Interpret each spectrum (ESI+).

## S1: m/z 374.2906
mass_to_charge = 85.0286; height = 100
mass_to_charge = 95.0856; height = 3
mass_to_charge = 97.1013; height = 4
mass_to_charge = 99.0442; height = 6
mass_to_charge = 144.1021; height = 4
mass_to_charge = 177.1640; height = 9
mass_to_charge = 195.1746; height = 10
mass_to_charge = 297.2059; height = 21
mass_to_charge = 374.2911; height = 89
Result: Lipid: CAR 13:0;O (C20H39NO5, [M+H]+). Elutes at 405 s.
Peak formulas, by exact mass: m/z 374.2911 C20H40NO5+ precursor; m/z 297.2059 C17H29O4+ (loss of C3H11NO); m/z 195.1746 C13H23O+ (loss of C7H17NO4); m/z 177.1640 C13H21+ (loss of C7H19NO5); m/z 99.0442 C5H7O2+; m/z 97.1013 C7H13+; m/z 85.0286 C4H5O2+

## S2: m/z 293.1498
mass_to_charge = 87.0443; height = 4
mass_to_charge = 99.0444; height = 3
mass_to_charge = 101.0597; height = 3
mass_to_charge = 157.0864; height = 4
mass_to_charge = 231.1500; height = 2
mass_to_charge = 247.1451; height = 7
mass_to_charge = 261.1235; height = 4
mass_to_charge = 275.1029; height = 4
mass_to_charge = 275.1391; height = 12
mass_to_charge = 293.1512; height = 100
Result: Unknown. Elutes at 155 s.

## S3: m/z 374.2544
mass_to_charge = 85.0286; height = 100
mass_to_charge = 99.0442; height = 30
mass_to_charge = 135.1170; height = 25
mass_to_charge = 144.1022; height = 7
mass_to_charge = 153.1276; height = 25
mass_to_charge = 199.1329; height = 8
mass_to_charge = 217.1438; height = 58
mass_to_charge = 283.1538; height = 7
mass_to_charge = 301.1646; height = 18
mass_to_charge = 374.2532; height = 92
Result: Fragments are those of a acylcarnitine. Mass fits CAR 12:1;O2, C19H35NO6, as [M+H]+. Elutes at 411 s.
Peak formulas, by exact mass: m/z 374.2532 C19H36NO6+ precursor; m/z 301.1646 C15H25O6+ (loss of C4H11N); m/z 217.1438 C11H21O4+ (loss of C8H15NO2); m/z 199.1329 C11H19O3+ (loss of C8H17NO3); m/z 153.1276 C10H17O+; m/z 144.1022 C7H14NO2+; m/z 135.1170 C10H15+; m/z 99.0442 C5H7O2+; m/z 85.0286 C4H5O2+

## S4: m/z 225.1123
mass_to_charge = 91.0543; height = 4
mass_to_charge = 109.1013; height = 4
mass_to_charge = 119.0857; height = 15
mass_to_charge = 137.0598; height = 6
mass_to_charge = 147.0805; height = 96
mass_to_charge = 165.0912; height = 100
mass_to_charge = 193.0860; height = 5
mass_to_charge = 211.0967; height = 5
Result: Unknown. Elutes at 468 s.

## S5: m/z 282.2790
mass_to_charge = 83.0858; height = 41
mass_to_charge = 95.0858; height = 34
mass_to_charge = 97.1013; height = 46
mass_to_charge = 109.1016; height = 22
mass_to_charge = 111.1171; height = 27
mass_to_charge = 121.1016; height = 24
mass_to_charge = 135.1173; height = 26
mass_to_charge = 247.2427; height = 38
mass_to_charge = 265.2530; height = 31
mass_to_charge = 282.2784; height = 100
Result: C18H35NO, seen as [M+H]+: FA 18:1 amide. The chain is known only by its carbons and double bonds. (fatty acid amide). Elutes at 730 s.
Peak formulas, by exact mass: m/z 282.2784 C18H36NO+ precursor; m/z 265.2530 C18H33O+ (loss of NH3); m/z 247.2427 C18H31+ (loss of H2O + NH3); m/z 135.1173 C10H15+ (loss of C8H21NO); m/z 121.1016 C9H13+ (loss of C9H23NO); m/z 111.1171 C8H15+ (loss of C10H21NO); m/z 109.1016 C8H13+ (loss of C10H23NO); m/z 97.1013 C7H13+ (loss of C11H23NO); m/z 95.0858 C7H11+ (loss of C11H25NO); m/z 83.0858 C6H11+ (loss of C12H25NO)

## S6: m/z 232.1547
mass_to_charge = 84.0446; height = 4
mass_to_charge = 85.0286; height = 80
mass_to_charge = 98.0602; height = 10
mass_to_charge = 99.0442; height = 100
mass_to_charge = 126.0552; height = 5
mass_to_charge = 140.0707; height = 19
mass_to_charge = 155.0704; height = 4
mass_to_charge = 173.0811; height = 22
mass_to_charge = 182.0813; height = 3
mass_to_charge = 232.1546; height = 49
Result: Level 3: CAR 4:0 | C11H21NO4 | [M+H]+. Branching and the place of the chain on the backbone are not determined. Elutes at 128 s.
Peak formulas, by exact mass: m/z 232.1546 C11H22NO4+ precursor; m/z 173.0811 C8H13O4+ (loss of C3H9N); m/z 126.0552 C6H8NO2+ (loss of C5H14O2); m/z 99.0442 C5H7O2+ (loss of C6H15NO2); m/z 98.0602 C5H8NO+ (loss of C6H14O3); m/z 85.0286 C4H5O2+ (loss of C7H17NO2); m/z 84.0446 C4H6NO+ (loss of C7H16O3)

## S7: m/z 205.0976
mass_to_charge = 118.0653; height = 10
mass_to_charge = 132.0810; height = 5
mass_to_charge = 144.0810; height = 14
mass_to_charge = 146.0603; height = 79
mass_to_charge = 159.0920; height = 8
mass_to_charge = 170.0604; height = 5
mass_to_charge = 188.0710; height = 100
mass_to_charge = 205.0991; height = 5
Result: [M+H]+ of Tryptophan (C11H12N2O2); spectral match. NC(Cc1c[nH]c2ccccc12)C(=O)O Could also be O=C(O)CNCc1c[nH]c2ccccc12. Compound class: Organoheterocyclic compounds > Indoles and derivatives. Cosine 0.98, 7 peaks. Elutes at 156 s.
Peak formulas, by exact mass: m/z 205.0991 C11H13N2O2+ precursor; m/z 188.0710 C11H10NO2+ (loss of NH3); m/z 170.0604 C11H8NO+ (loss of H2O + NH3); m/z 159.0920 C10H11N2+ (loss of CH2O2); m/z 146.0603 C9H8NO+ (loss of C2H5NO); m/z 144.0810 C10H10N+ (loss of CH3NO2); m/z 132.0810 C9H10N+ (loss of C2H3NO2); m/z 118.0653 C8H8N+ (loss of C3H5NO2)

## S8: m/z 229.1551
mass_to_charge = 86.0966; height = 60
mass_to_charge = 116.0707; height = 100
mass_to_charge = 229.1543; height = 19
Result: [M+H]+ of C11H20N2O3. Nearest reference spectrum Leucylproline, C1CC(C(=O)O)N(C(=O)C(N)CC(C)C)C1; the fit is partial, so an isomer is as likely. Compound class: Organic acids and derivatives > Carboxylic acids and derivatives. Elutes at 131 s.
Peak formulas, by exact mass: m/z 229.1543 C11H21N2O3+ precursor; m/z 116.0707 C5H10NO2+ (loss of C6H11NO); m/z 86.0966 C5H12N+ (loss of C6H9NO3)

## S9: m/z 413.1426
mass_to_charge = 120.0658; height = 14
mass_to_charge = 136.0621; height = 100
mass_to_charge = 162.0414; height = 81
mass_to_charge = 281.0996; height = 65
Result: Neutral formula C15H20N6O8 ([M+H]+); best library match N6-Threonylcarbamoyladenosine, SMILES OC1C(O)C(CO)OC1n1cnc2c(NC(=O)NC(C(=O)O)C(C)O)ncnc21. Stereochemistry is not determined. Compound class: Nucleosides, nucleotides, and analogues > Purine nucleosides. Elutes at 173 s.
Peak formulas, by exact mass: m/z 281.0996 C10H13N6O4+ (loss of C5H8O4); m/z 162.0414 C6H4N5O+; m/z 136.0621 C5H6N5+ protonated adenine; m/z 120.0658 C4H10NO3+

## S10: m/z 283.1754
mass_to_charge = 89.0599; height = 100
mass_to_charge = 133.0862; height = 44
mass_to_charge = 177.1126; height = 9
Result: Hexaethylene glycol, C12H26O7, [M+H]+, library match (level 2). SMILES OCCOCCOCCOCCOCCOCCO. (Organic oxygen compounds > Organooxygen compounds). Elutes at 168 s.
Peak formulas, by exact mass: m/z 177.1126 C8H17O4+ (loss of C4H10O3); m/z 133.0862 C6H13O3+ (loss of C6H14O4); m/z 89.0599 C4H9O2+ (loss of C8H18O5)

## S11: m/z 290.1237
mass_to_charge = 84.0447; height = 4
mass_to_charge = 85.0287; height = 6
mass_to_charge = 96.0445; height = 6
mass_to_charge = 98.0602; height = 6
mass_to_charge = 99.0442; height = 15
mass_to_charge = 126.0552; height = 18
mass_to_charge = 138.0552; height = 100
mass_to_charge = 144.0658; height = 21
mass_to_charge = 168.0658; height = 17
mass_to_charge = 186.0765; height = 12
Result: Unknown. Elutes at 157 s.

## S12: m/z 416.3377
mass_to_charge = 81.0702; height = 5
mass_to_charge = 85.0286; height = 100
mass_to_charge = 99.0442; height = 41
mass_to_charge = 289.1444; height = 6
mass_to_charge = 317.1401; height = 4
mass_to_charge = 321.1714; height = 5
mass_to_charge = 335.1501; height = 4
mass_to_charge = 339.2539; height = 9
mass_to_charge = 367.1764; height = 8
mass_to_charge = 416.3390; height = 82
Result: Level 3: CAR 16:0;O | C23H45NO5 | [M+H]+. Elutes at 530 s.
Peak formulas, by exact mass: m/z 416.3390 C23H46NO5+ precursor; m/z 339.2539 C20H35O4+ (loss of C3H11NO); m/z 99.0442 C5H7O2+; m/z 85.0286 C4H5O2+; m/z 81.0702 C6H9+

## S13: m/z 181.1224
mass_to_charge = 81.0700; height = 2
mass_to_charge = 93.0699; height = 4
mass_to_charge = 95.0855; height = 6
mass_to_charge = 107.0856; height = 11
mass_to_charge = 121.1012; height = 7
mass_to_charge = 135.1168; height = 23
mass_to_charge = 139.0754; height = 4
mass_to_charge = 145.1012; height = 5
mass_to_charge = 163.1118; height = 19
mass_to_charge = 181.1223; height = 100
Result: [M+H]+ of Dihydroactinidiolide (C11H16O2); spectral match. C1CC(C)(C)C2=CC(=O)OC2(C)C1. Compound class: Organoheterocyclic compounds / Benzofurans. Elutes at 470 s.
Peak formulas, by exact mass: m/z 181.1223 C11H17O2+ precursor; m/z 163.1118 C11H15O+ (loss of H2O); m/z 145.1012 C11H13+ (loss of 2 H2O); m/z 139.0754 C8H11O2+ (loss of C3H6); m/z 135.1168 C10H15+ (loss of CH2O2); m/z 121.1012 C9H13+ (loss of C2H4O2); m/z 107.0856 C8H11+ (loss of C3H6O2); m/z 95.0855 C7H11+ (loss of C4H6O2); m/z 93.0699 C7H9+ (loss of C4H8O2); m/z 81.0700 C6H9+ (loss of C5H8O2)

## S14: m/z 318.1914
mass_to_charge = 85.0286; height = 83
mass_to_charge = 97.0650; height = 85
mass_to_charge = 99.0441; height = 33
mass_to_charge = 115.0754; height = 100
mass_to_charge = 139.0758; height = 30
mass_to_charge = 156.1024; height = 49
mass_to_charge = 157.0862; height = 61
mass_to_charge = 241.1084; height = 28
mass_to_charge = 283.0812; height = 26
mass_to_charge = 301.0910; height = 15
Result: Level 3: CAR 8:1;O2 | C15H27NO6 | [M+H]+. Elutes at 125 s.
Peak formulas, by exact mass: m/z 157.0862 C8H13O3+ (loss of C7H15NO3); m/z 156.1024 C8H14NO2+ (loss of C7H14O4); m/z 139.0758 C8H11O2+ (loss of C7H17NO4); m/z 115.0754 C6H11O2+; m/z 99.0441 C5H7O2+; m/z 97.0650 C6H9O+; m/z 85.0286 C4H5O2+

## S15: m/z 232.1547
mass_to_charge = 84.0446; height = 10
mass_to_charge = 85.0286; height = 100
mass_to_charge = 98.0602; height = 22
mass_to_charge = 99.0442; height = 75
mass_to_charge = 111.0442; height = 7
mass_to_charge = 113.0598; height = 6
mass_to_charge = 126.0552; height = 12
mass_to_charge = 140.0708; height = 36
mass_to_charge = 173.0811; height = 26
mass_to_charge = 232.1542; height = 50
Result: Lipid: CAR 4:0 (C11H21NO4, [M+H]+). Branching and the place of the chain on the backbone are not determined. Elutes at 122 s.
Peak formulas, by exact mass: m/z 232.1542 C11H22NO4+ precursor; m/z 173.0811 C8H13O4+ (loss of C3H9N); m/z 126.0552 C6H8NO2+ (loss of C5H14O2); m/z 113.0598 C6H9O2+ (loss of C5H13NO2); m/z 111.0442 C6H7O2+ (loss of C5H15NO2); m/z 99.0442 C5H7O2+ (loss of C6H15NO2); m/z 98.0602 C5H8NO+ (loss of C6H14O3); m/z 85.0286 C4H5O2+ (loss of C7H17NO2); m/z 84.0446 C4H6NO+ (loss of C7H16O3)

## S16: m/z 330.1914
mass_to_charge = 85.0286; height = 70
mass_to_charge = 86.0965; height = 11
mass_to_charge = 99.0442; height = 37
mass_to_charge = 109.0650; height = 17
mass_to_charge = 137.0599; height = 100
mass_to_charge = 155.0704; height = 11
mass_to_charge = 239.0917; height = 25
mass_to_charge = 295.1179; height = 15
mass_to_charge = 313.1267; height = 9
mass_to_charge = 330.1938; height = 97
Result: [M+H]+ of CAR 9:2;O2, C16H27NO6 (rule-based lipid annotation). The places of the oxygens and of any double bond are not determined. Elutes at 263 s.
Peak formulas, by exact mass: m/z 330.1938 C16H28NO6+ precursor; m/z 155.0704 C8H11O3+ (loss of C8H17NO3); m/z 137.0599 C8H9O2+ (loss of C8H19NO4); m/z 109.0650 C7H9O+; m/z 99.0442 C5H7O2+; m/z 86.0965 C5H12N+; m/z 85.0286 C4H5O2+

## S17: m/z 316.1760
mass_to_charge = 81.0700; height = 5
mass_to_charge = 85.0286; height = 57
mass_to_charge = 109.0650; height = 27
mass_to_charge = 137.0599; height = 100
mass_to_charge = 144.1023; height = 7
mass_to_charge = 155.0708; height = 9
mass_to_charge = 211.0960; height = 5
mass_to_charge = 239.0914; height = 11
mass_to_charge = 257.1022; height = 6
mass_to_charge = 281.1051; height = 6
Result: [M+H]+ of CAR 8:2;O2, C15H25NO6 (rule-based lipid annotation). The places of the oxygens and of any double bond are not determined. Elutes at 188 s.
Peak formulas, by exact mass: m/z 257.1022 C12H17O6+ (loss of C3H9N); m/z 239.0914 C12H15O5+ (loss of C3H11NO); m/z 211.0960 C11H15O4+ (loss of C4H11NO2); m/z 155.0708 C8H11O3+ (loss of C7H15NO3); m/z 144.1023 C7H14NO2+ (loss of C8H12O4); m/z 137.0599 C8H9O2+ (loss of C7H17NO4); m/z 109.0650 C7H9O+; m/z 85.0286 C4H5O2+; m/z 81.0700 C6H9+

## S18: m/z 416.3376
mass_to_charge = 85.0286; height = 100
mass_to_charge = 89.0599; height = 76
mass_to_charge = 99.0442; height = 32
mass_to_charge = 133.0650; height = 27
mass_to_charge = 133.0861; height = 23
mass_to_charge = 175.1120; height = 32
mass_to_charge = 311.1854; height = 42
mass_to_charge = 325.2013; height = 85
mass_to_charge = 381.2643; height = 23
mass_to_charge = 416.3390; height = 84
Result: acylcarnitine; CAR 16:0;O; C23H45NO5; [M+H]+. Elutes at 524 s.
Peak formulas, by exact mass: m/z 416.3390 C23H46NO5+ precursor; m/z 175.1120 C12H15O+; m/z 133.0650 C9H9O+; m/z 99.0442 C5H7O2+; m/z 85.0286 C4H5O2+

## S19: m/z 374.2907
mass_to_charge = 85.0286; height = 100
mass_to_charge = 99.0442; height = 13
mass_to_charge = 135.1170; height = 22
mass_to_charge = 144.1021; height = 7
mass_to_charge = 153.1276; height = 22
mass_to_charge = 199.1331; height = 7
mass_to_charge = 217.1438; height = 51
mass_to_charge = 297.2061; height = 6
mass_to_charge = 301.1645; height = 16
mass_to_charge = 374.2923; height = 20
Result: acylcarnitine; CAR 13:0;O; C20H39NO5; [M+H]+. Only the carbons, unsaturation and extra oxygens of the chain are known. Elutes at 411 s.
Peak formulas, by exact mass: m/z 374.2923 C20H40NO5+ precursor; m/z 297.2061 C17H29O4+ (loss of C3H11NO); m/z 217.1438 C11H21O4+ (loss of C9H19NO); m/z 199.1331 C11H19O3+ (loss of C9H21NO2); m/z 153.1276 C10H17O+; m/z 144.1021 C7H14NO2+; m/z 135.1170 C10H15+; m/z 99.0442 C5H7O2+; m/z 85.0286 C4H5O2+

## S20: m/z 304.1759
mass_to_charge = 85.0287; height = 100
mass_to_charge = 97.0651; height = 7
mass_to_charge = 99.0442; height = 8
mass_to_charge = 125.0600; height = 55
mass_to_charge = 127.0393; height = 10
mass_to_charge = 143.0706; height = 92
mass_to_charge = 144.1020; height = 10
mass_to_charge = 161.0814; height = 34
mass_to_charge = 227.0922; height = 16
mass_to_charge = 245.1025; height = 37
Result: Level 3: CAR 7:1;O2 | C14H25NO6 | [M+H]+. The places of the oxygens and of any double bond are not determined. Elutes at 154 s.
Peak formulas, by exact mass: m/z 245.1025 C11H17O6+ (loss of C3H9N); m/z 227.0922 C11H15O5+ (loss of C3H11NO); m/z 161.0814 C7H13O4+ (loss of C7H13NO2); m/z 144.1020 C7H14NO2+ (loss of C7H12O4); m/z 143.0706 C7H11O3+ (loss of C7H15NO3); m/z 127.0393 C6H7O3+ (loss of C8H19NO3); m/z 125.0600 C7H9O2+ (loss of C7H17NO4); m/z 99.0442 C5H7O2+; m/z 97.0651 C6H9O+; m/z 85.0287 C4H5O2+

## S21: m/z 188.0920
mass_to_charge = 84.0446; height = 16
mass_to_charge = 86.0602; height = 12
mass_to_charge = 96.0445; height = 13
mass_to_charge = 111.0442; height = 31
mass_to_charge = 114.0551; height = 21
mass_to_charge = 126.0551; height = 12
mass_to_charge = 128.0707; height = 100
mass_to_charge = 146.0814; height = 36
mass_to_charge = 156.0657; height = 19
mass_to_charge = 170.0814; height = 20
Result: Formula C8H13NO4, ion [M+H]+. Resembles Alaremycin 2 (CC(=O)NC(C)C(=O)CCC(=O)O) but not peak for peak; possibly an isomer. Belongs to Keto acids and derivatives. Elutes at 81 s.
Peak formulas, by exact mass: m/z 170.0814 C8H12NO3+ (loss of H2O); m/z 146.0814 C6H12NO3+ (loss of C2H2O); m/z 128.0707 C6H10NO2+ (loss of C2H4O2); m/z 111.0442 C6H7O2+ (loss of C2H7NO2); m/z 86.0602 C4H8NO+ (loss of C4H6O3)

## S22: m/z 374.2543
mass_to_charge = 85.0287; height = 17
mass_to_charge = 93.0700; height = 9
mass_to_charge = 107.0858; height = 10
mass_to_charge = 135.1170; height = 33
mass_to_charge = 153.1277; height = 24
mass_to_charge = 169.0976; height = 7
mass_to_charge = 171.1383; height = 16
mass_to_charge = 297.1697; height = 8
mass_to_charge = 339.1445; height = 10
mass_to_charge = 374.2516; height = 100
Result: [M+H]+ of CAR 12:1;O2, C19H35NO6 (rule-based lipid annotation). Only the carbons, unsaturation and extra oxygens of the chain are known. Elutes at 295 s.
Peak formulas, by exact mass: m/z 374.2516 C19H36NO6+ precursor; m/z 297.1697 C16H25O5+ (loss of C3H11NO); m/z 171.1383 C10H19O2+; m/z 153.1277 C10H17O+; m/z 135.1170 C10H15+; m/z 107.0858 C8H11+; m/z 93.0700 C7H9+; m/z 85.0287 C4H5O2+

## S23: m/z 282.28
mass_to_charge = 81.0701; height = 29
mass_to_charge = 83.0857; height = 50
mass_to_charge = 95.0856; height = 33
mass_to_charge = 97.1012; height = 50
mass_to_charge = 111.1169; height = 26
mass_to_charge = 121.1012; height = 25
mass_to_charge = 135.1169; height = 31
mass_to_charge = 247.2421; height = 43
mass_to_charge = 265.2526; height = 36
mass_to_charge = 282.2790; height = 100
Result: Lipid FA 18:1 amide (C18H35NO, [M+H]+), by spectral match. Double-bond position and branching are not determined. Belongs to fatty acid amide. Elutes at 672 s.
Peak formulas, by exact mass: m/z 282.2790 C18H36NO+ precursor; m/z 265.2526 C18H33O+ (loss of NH3); m/z 247.2421 C18H31+ (loss of H2O + NH3); m/z 135.1169 C10H15+ (loss of C8H21NO); m/z 121.1012 C9H13+ (loss of C9H23NO); m/z 111.1169 C8H15+ (loss of C10H21NO); m/z 97.1012 C7H13+ (loss of C11H23NO); m/z 95.0856 C7H11+ (loss of C11H25NO); m/z 83.0857 C6H11+ (loss of C12H25NO); m/z 81.0701 C6H9+

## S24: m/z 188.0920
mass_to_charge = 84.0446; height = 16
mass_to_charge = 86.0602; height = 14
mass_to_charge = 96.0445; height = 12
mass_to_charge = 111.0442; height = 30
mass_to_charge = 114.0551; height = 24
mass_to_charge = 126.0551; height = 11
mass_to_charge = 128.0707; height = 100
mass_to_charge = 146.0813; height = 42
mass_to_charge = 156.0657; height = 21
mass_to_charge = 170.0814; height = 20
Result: C8H13NO4, [M+H]+: Alaremycin 2 or an isomer (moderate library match). CC(=O)NC(C)C(=O)CCC(=O)O. Belongs to Keto acids and derivatives. Elutes at 88 s.
Peak formulas, by exact mass: m/z 170.0814 C8H12NO3+ (loss of H2O); m/z 146.0813 C6H12NO3+ (loss of C2H2O); m/z 128.0707 C6H10NO2+ (loss of C2H4O2); m/z 111.0442 C6H7O2+ (loss of C2H7NO2); m/z 86.0602 C4H8NO+ (loss of C4H6O3)

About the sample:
Source given for the study: environmental samples
Acquired on: Q Exactive
Preparation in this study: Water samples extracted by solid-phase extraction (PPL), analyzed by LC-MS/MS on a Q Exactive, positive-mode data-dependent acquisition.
Material: reef seawater dissolved organic matter (PPL extract)
Setting: coral reef, Moorea
Extract: solid-phase extraction (PPL)
Data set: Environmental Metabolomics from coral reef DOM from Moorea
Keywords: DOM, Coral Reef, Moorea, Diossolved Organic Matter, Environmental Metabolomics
